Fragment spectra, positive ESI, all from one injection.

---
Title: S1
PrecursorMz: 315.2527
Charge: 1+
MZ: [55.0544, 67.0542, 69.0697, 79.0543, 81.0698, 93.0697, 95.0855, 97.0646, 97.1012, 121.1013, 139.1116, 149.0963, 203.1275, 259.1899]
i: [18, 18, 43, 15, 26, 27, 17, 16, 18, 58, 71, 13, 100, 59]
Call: [M+H]+ of Dibutyl sebacate (C18H34O4); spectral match. C(CC)COC(=O)CCCCCCCCC(=O)OCCCC. Class: Fatty Acyls. Elutes at 4.3 min.
Peak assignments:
55.0544: C4H7+
67.0542: C5H7+
69.0697: C5H9+
79.0543: C6H7+
81.0698: C6H9+
93.0697: C7H9+
95.0855: C7H11+
97.0646: C6H9O+
97.1012: C7H13+
121.1013: C9H13+
139.1116: C9H15O+
149.0963: C10H13O+
203.1275: C10H19O4+
259.1899: C14H27O4+ (*OC(=O)CCCCCCCCC(=O)OCCCC)

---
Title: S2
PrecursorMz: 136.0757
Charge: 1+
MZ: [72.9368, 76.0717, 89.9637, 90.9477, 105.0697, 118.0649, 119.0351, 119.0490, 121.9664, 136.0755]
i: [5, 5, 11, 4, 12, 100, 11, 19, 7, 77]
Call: Composition C8H10NO+; not identified further. Elutes at 4.6 min.
Peak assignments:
118.0649: C8H8N+
119.0490: C8H7O+
136.0755: precursor

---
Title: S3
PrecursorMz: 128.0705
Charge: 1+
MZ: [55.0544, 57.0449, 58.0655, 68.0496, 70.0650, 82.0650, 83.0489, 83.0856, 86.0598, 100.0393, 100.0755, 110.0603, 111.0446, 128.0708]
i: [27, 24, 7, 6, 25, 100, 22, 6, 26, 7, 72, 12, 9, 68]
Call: Composition C6H10NO2+; not identified further. Likely class: Carboxylic acids and derivatives. Elutes at 4.3 min.
Peak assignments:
55.0544: C4H7+
58.0655: C3H8N+
68.0496: C4H6N+
70.0650: C4H8N+
82.0650: C5H8N+
83.0489: C5H7O+
86.0598: C4H8NO+
100.0393: C4H6NO2+
100.0755: C5H10NO+
110.0603: C6H8NO+
111.0446: C6H7O2+
128.0708: precursor

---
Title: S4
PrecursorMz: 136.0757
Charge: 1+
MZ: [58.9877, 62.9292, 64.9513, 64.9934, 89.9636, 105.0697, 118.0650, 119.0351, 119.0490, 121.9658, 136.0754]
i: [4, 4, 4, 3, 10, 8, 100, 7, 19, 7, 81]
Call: Composition C8H10NO+; not identified further. Elutes at 4.4 min.
Peak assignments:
118.0650: C8H8N+
119.0490: C8H7O+
136.0754: precursor

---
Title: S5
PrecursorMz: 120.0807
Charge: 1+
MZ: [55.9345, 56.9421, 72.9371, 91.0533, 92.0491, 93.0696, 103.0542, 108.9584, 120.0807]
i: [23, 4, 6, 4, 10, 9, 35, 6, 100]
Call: Composition C8H10N+; not identified further. Elutes at 4.6 min.
Peak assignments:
91.0533: C7H7+
92.0491: C6H6N+
93.0696: C7H9+
103.0542: C8H7+
120.0807: precursor

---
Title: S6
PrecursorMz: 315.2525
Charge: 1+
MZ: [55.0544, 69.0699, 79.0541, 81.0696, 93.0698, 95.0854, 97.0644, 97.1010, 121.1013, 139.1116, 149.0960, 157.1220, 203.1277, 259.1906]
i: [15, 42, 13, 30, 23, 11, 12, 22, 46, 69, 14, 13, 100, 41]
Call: Neutral formula C18H34O4 ([M+H]+); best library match Dibutyl sebacate, SMILES C(CCCCC(=O)OCCCC)CCCC(=O)OCCCC. Belongs to Fatty Acyls. Elutes at 4.5 min.
Peak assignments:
55.0544: C4H7+
69.0699: C5H9+
79.0541: C6H7+
81.0696: C6H9+
93.0698: C7H9+
95.0854: C7H11+
97.0644: C6H9O+
97.1010: C7H13+
121.1013: C9H13+
139.1116: C9H15O+
149.0960: C10H13O+
157.1220: C9H17O2+ (*CCCCC(=O)OCCCC)
203.1277: C10H19O4+
259.1906: C14H27O4+ (*OC(=O)CCCCCCCCC(=O)OCCCC)

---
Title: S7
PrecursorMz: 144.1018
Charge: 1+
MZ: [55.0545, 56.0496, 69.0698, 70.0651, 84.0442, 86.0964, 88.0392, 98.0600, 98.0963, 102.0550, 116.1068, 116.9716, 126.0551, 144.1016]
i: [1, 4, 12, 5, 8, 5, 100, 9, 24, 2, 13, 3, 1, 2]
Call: Composition C7H14NO2+; not identified further. Elutes at 4.6 min.
Peak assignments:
56.0496: C3H6N+
69.0698: C5H9+
70.0651: C4H8N+
84.0442: C4H6NO+
86.0964: C5H12N+
88.0392: C3H6NO2+
98.0600: C5H8NO+
98.0963: C6H12N+
116.1068: C6H14NO+
144.1016: precursor

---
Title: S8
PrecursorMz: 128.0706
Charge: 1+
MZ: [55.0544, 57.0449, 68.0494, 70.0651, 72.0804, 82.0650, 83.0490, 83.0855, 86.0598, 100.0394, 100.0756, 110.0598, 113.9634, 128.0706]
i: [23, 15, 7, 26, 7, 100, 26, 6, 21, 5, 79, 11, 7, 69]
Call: Composition C6H10NO2+; not identified further. Likely class: Carboxylic acids and derivatives. Elutes at 4.6 min.
Peak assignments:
55.0544: C4H7+
68.0494: C4H6N+
70.0651: C4H8N+
72.0804: C4H10N+
82.0650: C5H8N+
83.0490: C5H7O+
86.0598: C4H8NO+
100.0394: C4H6NO2+
100.0756: C5H10NO+
110.0598: C6H8NO+
128.0706: precursor

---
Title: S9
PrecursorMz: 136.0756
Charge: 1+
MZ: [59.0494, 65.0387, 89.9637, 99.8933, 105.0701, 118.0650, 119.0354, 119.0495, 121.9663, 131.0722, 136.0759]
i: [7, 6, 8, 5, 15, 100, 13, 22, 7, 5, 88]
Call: Composition C8H10NO+; not identified further. Elutes at 4.3 min.
Peak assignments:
59.0494: C3H7O+
65.0387: C5H5+
118.0650: C8H8N+
119.0495: C8H7O+
136.0759: precursor

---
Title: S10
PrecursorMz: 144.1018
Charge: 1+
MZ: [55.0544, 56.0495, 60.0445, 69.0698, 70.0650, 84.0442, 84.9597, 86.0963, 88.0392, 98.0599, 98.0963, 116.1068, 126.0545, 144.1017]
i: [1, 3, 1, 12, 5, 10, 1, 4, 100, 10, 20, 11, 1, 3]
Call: Composition C7H14NO2+; not identified further. Elutes at 4.4 min.
Peak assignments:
69.0698: C5H9+
70.0650: C4H8N+
84.0442: C4H6NO+
86.0963: C5H12N+
88.0392: C3H6NO2+
98.0599: C5H8NO+
98.0963: C6H12N+
116.1068: C6H14NO+
144.1017: precursor

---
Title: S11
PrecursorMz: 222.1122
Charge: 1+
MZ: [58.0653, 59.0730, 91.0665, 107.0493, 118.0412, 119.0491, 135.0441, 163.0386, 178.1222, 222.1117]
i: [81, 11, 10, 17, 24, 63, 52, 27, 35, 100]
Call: Composition C12H16NO3+; not identified further. Elutes at 4.4 min.
Peak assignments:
58.0653: C3H8N+
107.0493: C7H7O+
118.0412: C8H6O+•
119.0491: C8H7O+
135.0441: C8H7O2+
163.0386: C9H7O3+
178.1222: C11H16NO+
222.1117: precursor

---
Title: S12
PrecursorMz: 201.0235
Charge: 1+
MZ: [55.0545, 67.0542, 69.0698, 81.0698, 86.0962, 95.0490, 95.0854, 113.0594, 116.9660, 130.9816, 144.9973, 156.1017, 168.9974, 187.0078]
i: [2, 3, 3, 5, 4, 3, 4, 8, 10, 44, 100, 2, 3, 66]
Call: No annotation. Elutes at 4.4 min.

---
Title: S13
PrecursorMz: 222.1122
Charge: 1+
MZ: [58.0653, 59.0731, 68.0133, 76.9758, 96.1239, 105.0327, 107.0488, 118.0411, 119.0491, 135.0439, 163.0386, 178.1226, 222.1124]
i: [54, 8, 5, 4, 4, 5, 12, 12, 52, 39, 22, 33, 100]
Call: Composition C12H16NO3+; not identified further. Elutes at 4.5 min.
Peak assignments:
58.0653: C3H8N+
68.0133: C3H2NO+
105.0327: C7H5O+
107.0488: C7H7O+
118.0411: C8H6O+•
119.0491: C8H7O+
135.0439: C8H7O2+
163.0386: C9H7O3+
178.1226: C11H16NO+
222.1124: precursor

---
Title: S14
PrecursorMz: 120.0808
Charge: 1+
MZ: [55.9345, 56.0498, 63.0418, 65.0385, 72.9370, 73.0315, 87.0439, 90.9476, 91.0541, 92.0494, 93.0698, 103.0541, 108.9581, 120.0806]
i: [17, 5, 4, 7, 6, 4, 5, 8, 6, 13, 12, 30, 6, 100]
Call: Composition C8H10N+; not identified further. Elutes at 4.5 min.
Peak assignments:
56.0498: C3H6N+
65.0385: C5H5+
91.0541: C7H7+
92.0494: C6H6N+
93.0698: C7H9+
103.0541: C8H7+
120.0806: precursor

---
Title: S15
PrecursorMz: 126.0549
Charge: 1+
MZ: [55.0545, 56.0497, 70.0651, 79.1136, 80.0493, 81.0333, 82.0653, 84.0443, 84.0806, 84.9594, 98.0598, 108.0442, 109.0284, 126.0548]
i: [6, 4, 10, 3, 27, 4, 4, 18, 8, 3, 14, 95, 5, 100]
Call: Ion C6H8NO2+, likely [M+H]+ of C6H7NO2; structure open. Elutes at 4.4 min.
Peak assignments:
55.0545: C4H7+
56.0497: C3H6N+
70.0651: C4H8N+
80.0493: C5H6N+
84.0443: C4H6NO+
98.0598: C5H8NO+
108.0442: C6H6NO+
109.0284: C6H5O2+
126.0548: precursor
Structure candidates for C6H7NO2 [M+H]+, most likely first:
4-Aminocatechol, Nc1ccc(O)c(O)c1: 0.14
3-aminobenzene-1,2-diol, Nc1cccc(O)c1O: 0.03
4-aminobenzene-1,3-diol, Nc1ccc(O)cc1O: 0.03
none of these: 0.80

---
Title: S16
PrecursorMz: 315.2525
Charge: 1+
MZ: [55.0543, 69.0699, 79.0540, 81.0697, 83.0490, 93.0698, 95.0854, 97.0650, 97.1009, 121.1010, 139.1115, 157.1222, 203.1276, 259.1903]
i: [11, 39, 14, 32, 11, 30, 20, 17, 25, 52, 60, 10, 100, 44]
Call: Neutral formula C18H34O4 ([M+H]+); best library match Dibutyl sebacate, SMILES CCCCOC(=O)CCCCCCCCC(=O)OCCCC. (Fatty Acyls). Elutes at 4.5 min.
Peak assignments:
55.0543: C4H7+
69.0699: C5H9+
79.0540: C6H7+
81.0697: C6H9+
83.0490: C5H7O+
93.0698: C7H9+
95.0854: C7H11+
97.0650: C6H9O+
97.1009: C7H13+
121.1010: C9H13+
139.1115: C9H15O+
157.1222: C9H17O2+ (*CCCCC(=O)OCCCC)
203.1276: C10H19O4+
259.1903: C14H27O4+ (*OC(=O)CCCCCCCCC(=O)OCCCC)

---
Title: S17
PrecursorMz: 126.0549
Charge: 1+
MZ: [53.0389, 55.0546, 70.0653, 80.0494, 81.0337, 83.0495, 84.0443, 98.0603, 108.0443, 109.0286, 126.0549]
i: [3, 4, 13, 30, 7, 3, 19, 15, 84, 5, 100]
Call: Ion C6H8NO2+, likely [M+H]+ of C6H7NO2; structure open. Elutes at 4.4 min.
Peak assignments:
55.0546: C4H7+
70.0653: C4H8N+
80.0494: C5H6N+
81.0337: C5H5O+
84.0443: C4H6NO+
98.0603: C5H8NO+
108.0443: C6H6NO+
109.0286: C6H5O2+
126.0549: precursor
Structure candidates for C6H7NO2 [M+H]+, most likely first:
4-Aminocatechol, Nc1ccc(O)c(O)c1: 0.14
3-aminobenzene-1,2-diol, Nc1cccc(O)c1O: 0.03
4-aminobenzene-1,3-diol, Nc1ccc(O)cc1O: 0.03
none of these: 0.80

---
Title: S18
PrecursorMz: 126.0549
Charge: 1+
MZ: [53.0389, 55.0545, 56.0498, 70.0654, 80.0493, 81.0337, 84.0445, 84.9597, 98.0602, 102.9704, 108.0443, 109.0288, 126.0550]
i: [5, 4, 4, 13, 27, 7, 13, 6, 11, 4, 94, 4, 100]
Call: Ion C6H8NO2+, likely [M+H]+ of C6H7NO2; structure open. Elutes at 4.5 min.
Peak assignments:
53.0389: C4H5+
55.0545: C4H7+
56.0498: C3H6N+
70.0654: C4H8N+
80.0493: C5H6N+
81.0337: C5H5O+
84.0445: C4H6NO+
98.0602: C5H8NO+
108.0443: C6H6NO+
109.0288: C6H5O2+
126.0550: precursor
Structure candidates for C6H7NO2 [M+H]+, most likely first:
4-Aminocatechol, Nc1ccc(O)c(O)c1: 0.14
3-aminobenzene-1,2-diol, Nc1cccc(O)c1O: 0.03
4-aminobenzene-1,3-diol, Nc1ccc(O)cc1O: 0.03
none of these: 0.80

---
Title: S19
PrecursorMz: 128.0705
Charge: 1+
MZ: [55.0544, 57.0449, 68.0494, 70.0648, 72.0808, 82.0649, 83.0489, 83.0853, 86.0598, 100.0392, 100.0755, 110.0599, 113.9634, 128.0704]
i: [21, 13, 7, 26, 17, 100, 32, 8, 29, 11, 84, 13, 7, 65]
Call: Composition C6H10NO2+; not identified further. Likely class: Carboxylic acids and derivatives. Elutes at 4.5 min.
Peak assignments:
55.0544: C4H7+
68.0494: C4H6N+
70.0648: C4H8N+
72.0808: C4H10N+
82.0649: C5H8N+
83.0489: C5H7O+
86.0598: C4H8NO+
100.0392: C4H6NO2+
100.0755: C5H10NO+
110.0599: C6H8NO+
128.0704: precursor

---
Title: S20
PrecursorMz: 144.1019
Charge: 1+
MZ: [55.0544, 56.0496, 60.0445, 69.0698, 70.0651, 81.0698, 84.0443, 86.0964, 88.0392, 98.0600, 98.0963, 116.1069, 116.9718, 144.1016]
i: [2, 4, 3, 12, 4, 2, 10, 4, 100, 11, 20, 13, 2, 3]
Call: Composition C7H14NO2+; not identified further. Elutes at 4.3 min.
Peak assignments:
69.0698: C5H9+
84.0443: C4H6NO+
88.0392: C3H6NO2+
98.0600: C5H8NO+
98.0963: C6H12N+
116.1069: C6H14NO+
144.1016: precursor

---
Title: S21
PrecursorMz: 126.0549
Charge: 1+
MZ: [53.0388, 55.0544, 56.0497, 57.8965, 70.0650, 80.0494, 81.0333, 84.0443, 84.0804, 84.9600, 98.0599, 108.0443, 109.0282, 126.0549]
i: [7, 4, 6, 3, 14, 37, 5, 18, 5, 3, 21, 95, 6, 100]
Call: Ion C6H8NO2+, likely [M+H]+ of C6H7NO2; structure open. Elutes at 4.3 min.
Peak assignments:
53.0388: C4H5+
55.0544: C4H7+
56.0497: C3H6N+
70.0650: C4H8N+
80.0494: C5H6N+
81.0333: C5H5O+
84.0443: C4H6NO+
98.0599: C5H8NO+
108.0443: C6H6NO+
109.0282: C6H5O2+
126.0549: precursor
Structure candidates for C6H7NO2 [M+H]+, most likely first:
4-Aminocatechol, Nc1ccc(O)c(O)c1: 0.14
3-aminobenzene-1,2-diol, Nc1cccc(O)c1O: 0.03
4-aminobenzene-1,3-diol, Nc1ccc(O)cc1O: 0.03
none of these: 0.80

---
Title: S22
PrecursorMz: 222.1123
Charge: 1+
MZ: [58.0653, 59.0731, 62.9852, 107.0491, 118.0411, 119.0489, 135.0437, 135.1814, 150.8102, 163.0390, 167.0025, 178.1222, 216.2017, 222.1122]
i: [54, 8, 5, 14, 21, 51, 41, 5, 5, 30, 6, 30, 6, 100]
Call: Composition C12H16NO3+; not identified further. Elutes at 4.3 min.
Peak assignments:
58.0653: C3H8N+
107.0491: C7H7O+
118.0411: C8H6O+•
119.0489: C8H7O+
135.0437: C8H7O2+
163.0390: C9H7O3+
178.1222: C11H16NO+
222.1122: precursor

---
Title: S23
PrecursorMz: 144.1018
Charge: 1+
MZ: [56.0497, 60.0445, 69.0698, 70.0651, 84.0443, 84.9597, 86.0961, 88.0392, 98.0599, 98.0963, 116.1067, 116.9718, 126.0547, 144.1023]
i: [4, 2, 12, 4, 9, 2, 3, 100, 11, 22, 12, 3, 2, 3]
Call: Composition C7H14NO2+; not identified further. Elutes at 4.5 min.
Peak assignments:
56.0497: C3H6N+
69.0698: C5H9+
84.0443: C4H6NO+
88.0392: C3H6NO2+
98.0599: C5H8NO+
98.0963: C6H12N+
116.1067: C6H14NO+
144.1023: precursor

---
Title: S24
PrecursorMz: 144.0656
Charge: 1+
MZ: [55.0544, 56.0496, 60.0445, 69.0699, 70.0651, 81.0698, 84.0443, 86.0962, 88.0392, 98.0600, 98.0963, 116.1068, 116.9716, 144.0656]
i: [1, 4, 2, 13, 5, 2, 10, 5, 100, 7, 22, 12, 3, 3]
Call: Composition C6H10NO3+; not identified further. Elutes at 4.6 min.
Peak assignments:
69.0699: C5H9+
70.0651: C4H8N+
84.0443: C4H6NO+
88.0392: C3H6NO2+
98.0600: C5H8NO+
144.0656: precursor

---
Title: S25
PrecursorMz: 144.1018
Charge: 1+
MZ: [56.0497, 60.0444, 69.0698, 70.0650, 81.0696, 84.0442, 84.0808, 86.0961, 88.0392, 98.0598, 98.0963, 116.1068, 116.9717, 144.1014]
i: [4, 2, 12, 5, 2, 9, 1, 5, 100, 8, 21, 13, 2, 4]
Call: Composition C7H14NO2+; not identified further. Elutes at 4.4 min.
Peak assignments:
69.0698: C5H9+
70.0650: C4H8N+
84.0442: C4H6NO+
86.0961: C5H12N+
88.0392: C3H6NO2+
98.0598: C5H8NO+
98.0963: C6H12N+
116.1068: C6H14NO+
144.1014: precursor

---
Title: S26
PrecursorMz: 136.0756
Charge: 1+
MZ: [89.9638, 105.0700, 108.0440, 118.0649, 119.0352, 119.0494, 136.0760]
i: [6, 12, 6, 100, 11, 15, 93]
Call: Composition C8H10NO+; not identified further. Elutes at 4.5 min.
Peak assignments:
108.0440: C6H6NO+
118.0649: C8H8N+
119.0494: C8H7O+
136.0760: precursor

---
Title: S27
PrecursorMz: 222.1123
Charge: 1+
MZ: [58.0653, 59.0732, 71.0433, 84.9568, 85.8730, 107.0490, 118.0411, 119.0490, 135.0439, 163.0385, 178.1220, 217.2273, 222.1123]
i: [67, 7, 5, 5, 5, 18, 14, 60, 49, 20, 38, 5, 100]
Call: Composition C12H16NO3+; not identified further. Elutes at 4.6 min.
Peak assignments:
58.0653: C3H8N+
107.0490: C7H7O+
118.0411: C8H6O+•
119.0490: C8H7O+
135.0439: C8H7O2+
163.0385: C9H7O3+
178.1220: C11H16NO+
222.1123: precursor

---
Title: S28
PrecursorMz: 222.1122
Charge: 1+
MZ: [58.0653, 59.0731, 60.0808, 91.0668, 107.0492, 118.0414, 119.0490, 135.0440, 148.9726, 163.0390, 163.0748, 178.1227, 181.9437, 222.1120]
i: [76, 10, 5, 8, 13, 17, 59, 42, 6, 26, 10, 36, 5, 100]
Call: Composition C12H16NO3+; not identified further. Elutes at 4.4 min.
Peak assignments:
58.0653: C3H8N+
60.0808: C3H10N+
107.0492: C7H7O+
118.0414: C8H6O+•
119.0490: C8H7O+
135.0440: C8H7O2+
163.0390: C9H7O3+
163.0748: C10H11O2+
178.1227: C11H16NO+
222.1120: precursor

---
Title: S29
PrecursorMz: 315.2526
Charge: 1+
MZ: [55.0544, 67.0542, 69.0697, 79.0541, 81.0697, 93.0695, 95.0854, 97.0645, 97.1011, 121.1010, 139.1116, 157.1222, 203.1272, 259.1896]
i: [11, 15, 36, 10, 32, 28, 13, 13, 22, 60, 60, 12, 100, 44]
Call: Level 2: Dibutyl sebacate | C18H34O4 | [M+H]+ | CCCCOC(=O)CCCCCCCCC(=O)OCCCC. Compound class: Fatty Acyls. Elutes at 4.4 min.
Peak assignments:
55.0544: C4H7+
67.0542: C5H7+
69.0697: C5H9+
79.0541: C6H7+
81.0697: C6H9+
93.0695: C7H9+
95.0854: C7H11+
97.0645: C6H9O+
97.1011: C7H13+
121.1010: C9H13+
139.1116: C9H15O+
157.1222: C9H17O2+ (*CCCCC(=O)OCCCC)
203.1272: C10H19O4+
259.1896: C14H27O4+ (*OC(=O)CCCCCCCCC(=O)OCCCC)

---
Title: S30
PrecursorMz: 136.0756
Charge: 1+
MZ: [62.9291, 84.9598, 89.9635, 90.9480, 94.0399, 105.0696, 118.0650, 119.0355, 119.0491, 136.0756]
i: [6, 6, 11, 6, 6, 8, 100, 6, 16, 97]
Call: Composition C8H10NO+; not identified further. Elutes at 4.4 min.
Peak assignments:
118.0650: C8H8N+
119.0491: C8H7O+
136.0756: precursor

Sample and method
MS platform: Q Exactive
Run type: blank
Dataset: BAAT knockout mouse metabolome
